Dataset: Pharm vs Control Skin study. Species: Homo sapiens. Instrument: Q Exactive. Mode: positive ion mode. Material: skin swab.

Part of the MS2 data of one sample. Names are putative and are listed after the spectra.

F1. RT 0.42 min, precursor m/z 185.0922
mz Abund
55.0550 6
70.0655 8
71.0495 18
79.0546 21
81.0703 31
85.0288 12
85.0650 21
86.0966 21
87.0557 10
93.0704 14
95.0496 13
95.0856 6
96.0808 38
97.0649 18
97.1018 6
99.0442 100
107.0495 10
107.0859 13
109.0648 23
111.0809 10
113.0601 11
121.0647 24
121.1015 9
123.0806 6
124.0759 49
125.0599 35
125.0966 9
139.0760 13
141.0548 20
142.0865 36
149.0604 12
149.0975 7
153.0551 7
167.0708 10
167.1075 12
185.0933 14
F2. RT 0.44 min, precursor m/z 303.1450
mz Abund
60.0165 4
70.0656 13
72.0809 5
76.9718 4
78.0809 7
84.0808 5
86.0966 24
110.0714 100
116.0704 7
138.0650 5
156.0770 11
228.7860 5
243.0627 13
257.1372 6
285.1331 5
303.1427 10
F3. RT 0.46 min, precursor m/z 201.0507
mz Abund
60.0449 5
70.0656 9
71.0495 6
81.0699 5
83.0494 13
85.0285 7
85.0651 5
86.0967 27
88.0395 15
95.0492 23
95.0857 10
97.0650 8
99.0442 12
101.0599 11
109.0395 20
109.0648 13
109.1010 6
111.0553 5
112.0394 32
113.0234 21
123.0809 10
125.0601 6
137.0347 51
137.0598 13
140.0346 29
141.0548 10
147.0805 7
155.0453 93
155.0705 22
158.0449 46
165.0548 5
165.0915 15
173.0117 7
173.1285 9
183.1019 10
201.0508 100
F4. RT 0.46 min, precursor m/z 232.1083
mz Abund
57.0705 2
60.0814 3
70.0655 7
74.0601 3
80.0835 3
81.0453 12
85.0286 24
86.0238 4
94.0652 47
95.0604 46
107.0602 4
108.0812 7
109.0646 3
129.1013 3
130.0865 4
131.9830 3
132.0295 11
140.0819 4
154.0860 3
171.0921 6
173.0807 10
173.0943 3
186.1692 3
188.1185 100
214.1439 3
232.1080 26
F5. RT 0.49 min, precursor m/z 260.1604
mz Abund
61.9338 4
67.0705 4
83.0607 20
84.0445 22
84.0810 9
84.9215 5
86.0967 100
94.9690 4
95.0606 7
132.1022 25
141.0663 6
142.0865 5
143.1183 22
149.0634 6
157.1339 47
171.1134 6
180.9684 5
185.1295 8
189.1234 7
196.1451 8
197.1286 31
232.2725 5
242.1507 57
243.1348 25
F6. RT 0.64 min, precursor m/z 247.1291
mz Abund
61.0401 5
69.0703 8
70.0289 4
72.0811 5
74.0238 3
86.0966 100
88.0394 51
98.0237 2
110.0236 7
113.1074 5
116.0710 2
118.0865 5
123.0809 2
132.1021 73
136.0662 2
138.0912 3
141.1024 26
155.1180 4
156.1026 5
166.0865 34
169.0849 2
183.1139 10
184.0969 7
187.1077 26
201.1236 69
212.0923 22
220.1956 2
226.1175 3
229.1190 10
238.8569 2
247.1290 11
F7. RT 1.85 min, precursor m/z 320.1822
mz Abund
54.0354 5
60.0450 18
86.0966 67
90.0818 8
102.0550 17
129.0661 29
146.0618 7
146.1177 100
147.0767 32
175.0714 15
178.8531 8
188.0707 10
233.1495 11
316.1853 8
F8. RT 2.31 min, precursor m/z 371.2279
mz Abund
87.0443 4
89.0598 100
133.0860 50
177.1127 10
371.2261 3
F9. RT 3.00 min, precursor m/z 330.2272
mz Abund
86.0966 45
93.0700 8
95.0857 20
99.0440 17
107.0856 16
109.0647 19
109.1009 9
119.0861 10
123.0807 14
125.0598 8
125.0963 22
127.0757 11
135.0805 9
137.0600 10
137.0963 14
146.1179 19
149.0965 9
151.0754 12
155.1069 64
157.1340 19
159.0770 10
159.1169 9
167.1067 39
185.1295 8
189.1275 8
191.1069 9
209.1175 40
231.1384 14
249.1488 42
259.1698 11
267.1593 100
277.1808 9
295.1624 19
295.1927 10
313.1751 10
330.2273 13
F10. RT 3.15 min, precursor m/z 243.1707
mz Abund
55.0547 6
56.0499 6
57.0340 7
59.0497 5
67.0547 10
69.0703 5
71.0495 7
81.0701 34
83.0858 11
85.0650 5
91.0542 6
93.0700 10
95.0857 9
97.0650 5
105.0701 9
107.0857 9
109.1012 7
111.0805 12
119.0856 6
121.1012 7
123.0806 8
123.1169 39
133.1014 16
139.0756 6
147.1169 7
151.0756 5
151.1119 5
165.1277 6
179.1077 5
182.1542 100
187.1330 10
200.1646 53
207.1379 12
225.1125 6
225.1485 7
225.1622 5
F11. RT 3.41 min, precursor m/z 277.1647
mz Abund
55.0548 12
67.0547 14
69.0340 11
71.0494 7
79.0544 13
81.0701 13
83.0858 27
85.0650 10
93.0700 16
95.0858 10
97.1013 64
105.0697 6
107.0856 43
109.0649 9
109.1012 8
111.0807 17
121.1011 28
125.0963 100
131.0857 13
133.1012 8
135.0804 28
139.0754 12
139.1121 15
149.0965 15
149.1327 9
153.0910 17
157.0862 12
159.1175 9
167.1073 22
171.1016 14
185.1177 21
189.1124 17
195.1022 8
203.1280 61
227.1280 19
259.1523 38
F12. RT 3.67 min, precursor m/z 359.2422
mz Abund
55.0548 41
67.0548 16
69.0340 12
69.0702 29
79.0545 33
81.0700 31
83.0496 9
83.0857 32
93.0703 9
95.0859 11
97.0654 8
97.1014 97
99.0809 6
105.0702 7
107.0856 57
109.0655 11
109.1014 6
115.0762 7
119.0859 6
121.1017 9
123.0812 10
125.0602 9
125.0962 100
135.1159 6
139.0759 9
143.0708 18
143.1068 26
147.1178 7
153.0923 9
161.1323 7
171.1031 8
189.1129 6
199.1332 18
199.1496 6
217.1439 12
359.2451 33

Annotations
F1 (185.0922): Ion C8H13N2O3+, likely [M+H]+ of C8H12N2O3; structure open.
Peaks:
55.0550 = C4H7+ (loss of C4H6N2O3)
70.0655 = C4H8N+ (loss of C4H5NO3)
71.0495 = C4H7O+ (loss of C4H6N2O2)
79.0546 = C6H7+ (loss of C2H6N2O3)
81.0703 = C6H9+ (loss of C2H4N2O3)
85.0288 = C4H5O2+ (loss of C4H8N2O)
85.0650 = C5H9O+ (loss of C3H4N2O2)
86.0966 = C5H12N+ (loss of C3HNO3)
87.0557 = C3H7N2O+ (loss of C5H6O2)
93.0704 = C7H9+ (loss of CH4N2O3)
95.0496 = C6H7O+ (loss of C2H6N2O2)
95.0856 = C7H11+ (loss of CH2N2O3)
96.0808 = C6H10N+ (loss of C2H3NO3)
97.0649 = C6H9O+ (loss of C2H4N2O2)
97.1018 = C7H13+ (loss of CN2O3)
99.0442 = C5H7O2+ (loss of C3H6N2O)
107.0495 = C7H7O+ (loss of CH6N2O2)
109.0648 = C7H9O+ (loss of CH4N2O2)
111.0809 = C7H11O+ (loss of CH2N2O2)
113.0601 = C6H9O2+ (loss of C2H4N2O)
124.0759 = C7H10NO+ (loss of CH3NO2)
125.0599 = C7H9O2+ (loss of CH4N2O)
141.0548 = C7H9O3+ (loss of CH4N2)
142.0865 = C7H12NO2+ (loss of HNCO)
185.0933 = precursor
F2 (303.1450): Ion C15H19N4O3+, likely [M+H]+ of C15H18N4O3; structure open. Class: Carboxylic acids and derivatives.
Peaks:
70.0656 = C4H8N+
72.0809 = C4H10N+
84.0808 = C5H10N+
86.0966 = C5H12N+
110.0714 = C5H8N3+ (loss of C10H11NO3)
116.0704 = C5H10NO2+ (loss of C10H9N3O)
156.0770 = C6H10N3O2+ (loss of C9H9NO)
303.1427 = precursor
Possible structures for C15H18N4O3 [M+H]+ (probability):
Histidinyl-Phenylalanine, NC(Cc1cnc[nH]1)C(=O)NC(Cc1ccccc1)C(=O)O, p=0.17
none of these, p=0.83
F3 (201.0507): Ion C7H9N2O5+, likely [M+H]+ of C7H8N2O5; structure open.
Peaks:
60.0449 = C2H6NO+ (loss of C5H3NO4)
70.0656 = C4H8N+ (loss of C3HNO5)
71.0495 = C4H7O+ (loss of C3H2N2O4)
81.0699 = C6H9+ (loss of CN2O5)
83.0494 = C5H7O+ (loss of C2H2N2O4)
85.0285 = C4H5O2+ (loss of C3H4N2O3)
85.0651 = C5H9O+ (loss of C2N2O4)
88.0395 = C3H6NO2+ (loss of C4H3NO3)
95.0492 = C6H7O+ (loss of CH2N2O4)
97.0650 = C6H9O+ (loss of CN2O4)
99.0442 = C5H7O2+ (loss of C2H2N2O3)
101.0599 = C5H9O2+ (loss of C2N2O3)
109.0395 = C5H5N2O+ (loss of C2H4O4)
111.0553 = C5H7N2O+ (loss of C2H2O4)
112.0394 = C5H6NO2+ (loss of C2H3NO3)
113.0234 = C5H5O3+ (loss of C2H4N2O2)
137.0347 = C6H5N2O2+ (loss of CH2O2 + H2O)
140.0346 = C6H6NO3+ (loss of CH3NO2)
155.0453 = C6H7N2O3+ (loss of CH2O2)
158.0449 = C6H8NO4+ (loss of HNCO)
201.0508 = precursor
Possible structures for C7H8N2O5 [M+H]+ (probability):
CC1=C(C(=O)O)C(C(=O)O)NC(=O)N1 (in silico), p=0.05
O=C(O)C1=NOC2CNC(C(=O)O)C12, p=0.04
CC1(C(=O)O)CC(C(=O)O)=NC(=O)N1 (in silico), p=0.03
none of these, p=0.88
F4 (232.1083): The ion is C12H14N3O2+. (p = 0.98).
Peaks:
70.0655 = C4H8N+ (loss of C8H6N2O2)
81.0453 = C4H5N2+ (loss of C8H9NO2)
85.0286 = C4H5O2+ (loss of C8H9N3)
94.0652 = C6H8N+ (loss of C6H6N2O2)
95.0604 = C5H7N2+ (loss of C7H7NO2)
107.0602 = C6H7N2+ (loss of C6H7NO2)
108.0812 = C7H10N+ (loss of C5H4N2O2)
171.0921 = C11H11N2+ (loss of CH3NO2)
188.1185 = C11H14N3+ (loss of CO2)
232.1080 = precursor
F5 (260.1604): Ion C11H22N3O4+, likely [M+H]+ of C11H21N3O4; structure open. (p = 0.97).
Peaks:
83.0607 = C4H7N2+ (loss of C7H15NO4)
84.0445 = C4H6NO+ (loss of C7H16N2O3)
84.0810 = C5H10N+ (loss of C6H12N2O4)
86.0967 = C5H12N+ (loss of C6H10N2O4)
95.0606 = C5H7N2+ (loss of C6H15NO4)
132.1022 = C6H14NO2+ (loss of C5H8N2O2)
141.0663 = C6H9N2O2+ (loss of C5H13NO2)
142.0865 = C7H12NO2+ (loss of C4H10N2O2)
143.1183 = C7H15N2O+ (loss of C4H7NO3)
157.1339 = C8H17N2O+ (loss of C3H5NO3)
171.1134 = C8H15N2O2+ (loss of C3H7NO2)
185.1295 = C9H17N2O2+ (loss of C2H5NO2)
189.1234 = C8H17N2O3+ (loss of C3H5NO)
196.1451 = C10H18N3O+ (loss of CH2O2 + H2O)
197.1286 = C10H17N2O2+ (loss of CH5NO2)
242.1507 = C11H20N3O3+ (loss of H2O)
243.1348 = C11H19N2O4+ (loss of NH3)
F6 (247.1291): Ion C10H19N2O5+, likely [M+H]+ of C10H18N2O5; structure open. (p = 0.93).
Peaks:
69.0703 = C5H9+ (loss of C5H10N2O5)
70.0289 = C3H4NO+ (loss of C7H15NO4)
72.0811 = C4H10N+ (loss of C6H9NO5)
86.0966 = C5H12N+ (loss of C5H7NO5)
88.0394 = C3H6NO2+ (loss of C7H13NO3)
110.0236 = C5H4NO2+ (loss of C5H15NO3)
113.1074 = C6H13N2+ (loss of C4H6O5)
118.0865 = C5H12NO2+ (loss of C5H7NO3)
132.1021 = C6H14NO2+ (loss of C4H5NO3)
141.1024 = C7H13N2O+ (loss of C3H6O4)
156.1026 = C8H14NO2+ (loss of C2H5NO3)
166.0865 = C9H12NO2+ (loss of CH7NO3)
183.1139 = C9H15N2O2+ (loss of CH2O2 + H2O)
184.0969 = C9H14NO3+ (loss of CH5NO2)
187.1077 = C8H15N2O3+ (loss of C2H4O2)
201.1236 = C9H17N2O3+ (loss of CH2O2)
212.0923 = C10H14NO4+ (loss of H2O + NH3)
229.1190 = C10H17N2O4+ (loss of H2O)
247.1290 = precursor
Possible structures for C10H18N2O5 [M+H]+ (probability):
beta-Aspartylleucine, CC(C)CC(NC(=O)CC(N)C(=O)O)C(=O)O, p=0.43
Asp-Ile, CCC(C)C(NC(=O)C(N)CC(=O)O)C(=O)O, p=0.03
none of these, p=0.54
F7 (320.1822): Ion C13H26N3O6+, likely [M+H]+ of C13H25N3O6; structure open. Class: Polypeptides.
Peaks:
60.0450 = C2H6NO+
86.0966 = C5H12N+
102.0550 = C4H8NO2+
129.0661 = C5H9N2O2+ (loss of C8H17NO4)
146.1177 = C7H16NO2+ (loss of C6H10N2O4)
147.0767 = C5H11N2O3+ (loss of C8H15NO3)
175.0714 = C6H11N2O4+ (loss of C7H15NO2)
188.0707 = C11H10NO2+ (loss of C2H16N2O4)
233.1495 = C10H21N2O4+ (loss of C3H5NO2)
Possible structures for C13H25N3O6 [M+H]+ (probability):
COC(=O)C(CC(C)C)NC(=O)C(CO)NC(=O)C(N)CO (in silico), p=0.19
CCC(C)C(NC(=O)C(CO)NC(=O)C(N)CO)C(=O)OC (in silico), p=0.03
none of these, p=0.78
F8 (371.2279): The ion is C16H35O9+. Class: Organooxygen compounds. (p = 0.99).
Peaks:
87.0443 = C4H7O2+
89.0598 = C4H9O2+
133.0860 = C6H13O3+
177.1127 = C8H17O4+ (loss of C8H18O5)
371.2261 = precursor
F9 (330.2272): The ion is C17H32NO5+.
Peaks:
93.0700 = C7H9+
95.0857 = C7H11+
99.0440 = C5H7O2+
107.0856 = C8H11+
109.0647 = C7H9O+
109.1009 = C8H13+
119.0861 = C9H11+
125.0598 = C7H9O2+
125.0963 = C8H13O+
127.0757 = C7H11O2+
135.0805 = C9H11O+ (loss of C8H21NO4)
137.0600 = C8H9O2+ (loss of C9H23NO3)
137.0963 = C9H13O+ (loss of C8H19NO4)
149.0965 = C10H13O+ (loss of C7H19NO4)
151.0754 = C9H11O2+ (loss of C8H21NO3)
155.1069 = C9H15O2+ (loss of C8H17NO3)
159.1169 = C12H15+ (loss of C5H17NO5)
167.1067 = C10H15O2+ (loss of C7H17NO3)
231.1384 = C15H19O2+ (loss of C2H13NO3)
249.1488 = C15H21O3+ (loss of C2H11NO2)
259.1698 = C17H23O2+ (loss of H9NO3)
267.1593 = C15H23O4+ (loss of C2H9NO)
277.1808 = C17H25O3+ (loss of 2 H2O + NH3)
330.2273 = precursor
F10 (243.1707): Ion C12H23N2O3+, likely [M+H]+ of C12H22N2O3; structure open.
Peaks:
55.0547 = C4H7+ (loss of C8H16N2O3)
56.0499 = C3H6N+ (loss of C9H17NO3)
57.0340 = C3H5O+ (loss of C9H18N2O2)
59.0497 = C3H7O+ (loss of C9H16N2O2)
67.0547 = C5H7+ (loss of C7H16N2O3)
69.0703 = C5H9+ (loss of C7H14N2O3)
71.0495 = C4H7O+ (loss of C8H16N2O2)
81.0701 = C6H9+ (loss of C6H14N2O3)
83.0858 = C6H11+ (loss of C6H12N2O3)
85.0650 = C5H9O+ (loss of C7H14N2O2)
91.0542 = C7H7+ (loss of C5H16N2O3)
93.0700 = C7H9+ (loss of C5H14N2O3)
95.0857 = C7H11+ (loss of C5H12N2O3)
97.0650 = C6H9O+ (loss of C6H14N2O2)
105.0701 = C8H9+ (loss of C4H14N2O3)
107.0857 = C8H11+ (loss of C4H12N2O3)
109.1012 = C8H13+ (loss of C4H10N2O3)
111.0805 = C7H11O+ (loss of C5H12N2O2)
119.0856 = C9H11+ (loss of C3H12N2O3)
121.1012 = C9H13+ (loss of C3H10N2O3)
123.1169 = C9H15+ (loss of C3H8N2O3)
133.1014 = C10H13+ (loss of C2H10N2O3)
139.0756 = C8H11O2+ (loss of C4H12N2O)
147.1169 = C11H15+ (loss of CH8N2O3)
151.0756 = C9H11O2+ (loss of C3H12N2O)
151.1119 = C10H15O+ (loss of C2H8N2O2)
165.1277 = C11H17O+ (loss of CH6N2O2)
179.1077 = C11H15O2+ (loss of CH8N2O)
182.1542 = C11H20NO+ (loss of CH3NO2)
187.1330 = C10H19O3+ (loss of C2H4N2)
200.1646 = C11H22NO2+ (loss of HNCO)
F11 (277.1647): Ion C13H25O6+, likely [M+H]+ of C13H24O6; structure open.
Peaks:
55.0548 = C4H7+
67.0547 = C5H7+
69.0340 = C4H5O+
71.0494 = C4H7O+
79.0544 = C6H7+ (loss of C7H18O6)
81.0701 = C6H9+ (loss of C7H16O6)
83.0858 = C6H11+ (loss of C7H14O6)
85.0650 = C5H9O+ (loss of C8H16O5)
93.0700 = C7H9+ (loss of C6H16O6)
95.0858 = C7H11+ (loss of C6H14O6)
97.1013 = C7H13+ (loss of C6H12O6)
105.0697 = C8H9+ (loss of C5H16O6)
107.0856 = C8H11+ (loss of C5H14O6)
109.0649 = C7H9O+ (loss of C6H16O5)
109.1012 = C8H13+ (loss of C5H12O6)
111.0807 = C7H11O+ (loss of C6H14O5)
121.1011 = C9H13+ (loss of C4H12O6)
125.0963 = C8H13O+ (loss of C5H12O5)
131.0857 = C10H11+ (loss of C3H14O6)
133.1012 = C10H13+ (loss of C3H12O6)
135.0804 = C9H11O+ (loss of C4H14O5)
139.0754 = C8H11O2+ (loss of C5H14O4)
139.1121 = C9H15O+ (loss of C4H10O5)
149.0965 = C10H13O+ (loss of C3H12O5)
149.1327 = C11H17+ (loss of C2H8O6)
157.0862 = C8H13O3+ (loss of C5H12O3)
159.1175 = C12H15+ (loss of CH10O6)
167.1073 = C10H15O2+ (loss of C3H10O4)
171.1016 = C9H15O3+ (loss of C4H10O3)
185.1177 = C10H17O3+ (loss of C3H8O3)
189.1124 = C9H17O4+ (loss of C4H8O2)
195.1022 = C11H15O3+ (loss of C2H10O3)
203.1280 = C10H19O4+ (loss of C3H6O2)
227.1280 = C12H19O4+ (loss of CH6O2)
Possible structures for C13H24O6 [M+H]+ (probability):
9-O-(2,3-dihydroxypropyl) 1-O-methyl nonanedioate, COC(=O)CCCCCCCC(=O)OCC(O)CO (in silico), p=0.14
none of these, p=0.86
F12 (359.2422): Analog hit: Dibutyl nonanedioate | CCCCOC(=O)CCCCCCCC(=O)OCCCC | [M+H]+ | delta +58.0055 | +C2H2O2. That gives C19H34O6 ([M+H]+). The link is tentative.
Peaks:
55.0548 = C4H7+
67.0548 = C5H7+
69.0340 = C4H5O+
69.0702 = C5H9+
79.0545 = C6H7+
81.0700 = C6H9+
83.0496 = C5H7O+
83.0857 = C6H11+
93.0703 = C7H9+
97.1014 = C7H13+
107.0856 = C8H11+
109.1014 = C8H13+
115.0762 = C6H11O2+
125.0602 = C7H9O2+
125.0962 = C8H13O+
139.0759 = C8H11O2+
143.0708 = C7H11O3+
143.1068 = C8H15O2+
359.2451 = precursor
